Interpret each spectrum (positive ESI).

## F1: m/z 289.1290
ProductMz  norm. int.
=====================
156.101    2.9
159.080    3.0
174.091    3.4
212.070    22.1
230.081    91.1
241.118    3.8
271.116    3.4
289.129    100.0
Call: Ion formula probably C14H17N4O3+. RT = 0.7 min.
Peak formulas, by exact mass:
212.070 = C13H10NO2+ (loss of CH7N3O)
230.081 = C13H12NO3+ (loss of CH5N3)
289.129 = precursor

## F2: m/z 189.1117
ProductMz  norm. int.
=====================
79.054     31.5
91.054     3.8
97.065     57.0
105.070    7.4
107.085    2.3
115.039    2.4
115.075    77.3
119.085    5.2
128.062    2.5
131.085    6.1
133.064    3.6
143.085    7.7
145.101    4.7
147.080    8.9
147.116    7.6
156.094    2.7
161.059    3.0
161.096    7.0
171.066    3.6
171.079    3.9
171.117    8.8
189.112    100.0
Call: Ion C9H17O4+, likely [M+H]+ of C9H16O4; structure open. RT = 1.0 min.
Peak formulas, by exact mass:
79.054 = C6H7+ (loss of C3H10O4)
91.054 = C7H7+ (loss of C2H10O4)
97.065 = C6H9O+ (loss of C3H8O3)
105.070 = C8H9+ (loss of CH8O4)
115.075 = C6H11O2+ (loss of C3H6O2)
189.112 = precursor

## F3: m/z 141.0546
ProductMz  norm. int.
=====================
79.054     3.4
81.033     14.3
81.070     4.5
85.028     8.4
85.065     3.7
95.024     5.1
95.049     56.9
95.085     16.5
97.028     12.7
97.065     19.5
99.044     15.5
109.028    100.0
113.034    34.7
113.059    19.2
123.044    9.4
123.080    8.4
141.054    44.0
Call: The ion is C7H9O3+. RT = 0.5 min.
Peak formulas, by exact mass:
81.033 = C5H5O+ (loss of C2H4O2)
85.028 = C4H5O2+ (loss of C3H4O)
95.049 = C6H7O+ (loss of CH2O2)
97.028 = C5H5O2+ (loss of C2H4O)
97.065 = C6H9O+ (loss of CO2)
99.044 = C5H7O2+ (loss of C2H2O)
109.028 = C6H5O2+ (loss of CH4O)
113.059 = C6H9O2+ (loss of CO)
123.044 = C7H7O2+ (loss of H2O)
141.054 = precursor

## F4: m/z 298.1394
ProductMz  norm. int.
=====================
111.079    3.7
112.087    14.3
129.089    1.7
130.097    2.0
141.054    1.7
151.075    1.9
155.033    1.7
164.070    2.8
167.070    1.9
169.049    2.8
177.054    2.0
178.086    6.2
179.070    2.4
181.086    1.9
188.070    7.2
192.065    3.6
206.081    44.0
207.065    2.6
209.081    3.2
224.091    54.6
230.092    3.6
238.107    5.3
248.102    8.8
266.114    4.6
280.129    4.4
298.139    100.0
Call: The ion is C13H20N3O5+. RT = 0.4 min.
Peak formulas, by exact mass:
112.087 = C5H10N3+ (loss of C8H10O5)
164.070 = C9H10NO2+ (loss of C4H10N2O3)
169.049 = C8H9O4+ (loss of C5H11N3O)
178.086 = C10H12NO2+ (loss of C3H8N2O3)
179.070 = C10H11O3+ (loss of C3H9N3O2)
188.070 = C11H10NO2+ (loss of C2H10N2O3)
192.065 = C10H10NO3+ (loss of C3H10N2O2)
206.081 = C11H12NO3+ (loss of C2H8N2O2)
207.065 = C11H11O4+ (loss of C2H9N3O)
209.081 = C11H13O4+ (loss of C2H7N3O)
224.091 = C11H14NO4+ (loss of C2H6N2O)
230.092 = C12H12N3O2+ (loss of CH8O3)
238.107 = C12H16NO4+ (loss of CH4N2O)
248.102 = C12H14N3O3+ (loss of CH6O2)
266.114 = C12H16N3O4+ (loss of CH4O)
280.129 = C13H18N3O4+ (loss of H2O)
298.139 = precursor

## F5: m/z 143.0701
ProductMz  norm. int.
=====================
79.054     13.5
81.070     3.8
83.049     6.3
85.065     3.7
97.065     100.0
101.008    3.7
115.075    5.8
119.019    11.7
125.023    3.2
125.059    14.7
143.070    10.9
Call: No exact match. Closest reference: Sebacic acid, O=C(O)CCCCCCCCC(=O)O ([M+H-H2O]+ 185.1172), shifted by -42.0470 (-C3H6). 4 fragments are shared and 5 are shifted. That gives C7H11O3+. The scaffold is a hypothesis. RT = 0.5 min.
Peak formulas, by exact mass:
79.054 = C6H7+ (loss of CH2O2 + H2O)
81.070 = C6H9+ (loss of CH2O3)
83.049 = C5H7O+ (loss of C2H4O2)
85.065 = C5H9O+ (loss of C2H2O2)
97.065 = C6H9O+ (loss of CH2O2)
115.075 = C6H11O2+ (loss of CO)
125.059 = C7H9O2+ (loss of H2O)
143.070 = precursor

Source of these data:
Study organism: Homo sapiens
MS platform: Q Exactive
Study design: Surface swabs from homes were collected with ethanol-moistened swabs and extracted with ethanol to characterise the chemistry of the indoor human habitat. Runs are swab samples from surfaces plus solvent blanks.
Setting: house
Extract: ethanol
Material: surface swab
Project: Homechem LCMS data
Keywords: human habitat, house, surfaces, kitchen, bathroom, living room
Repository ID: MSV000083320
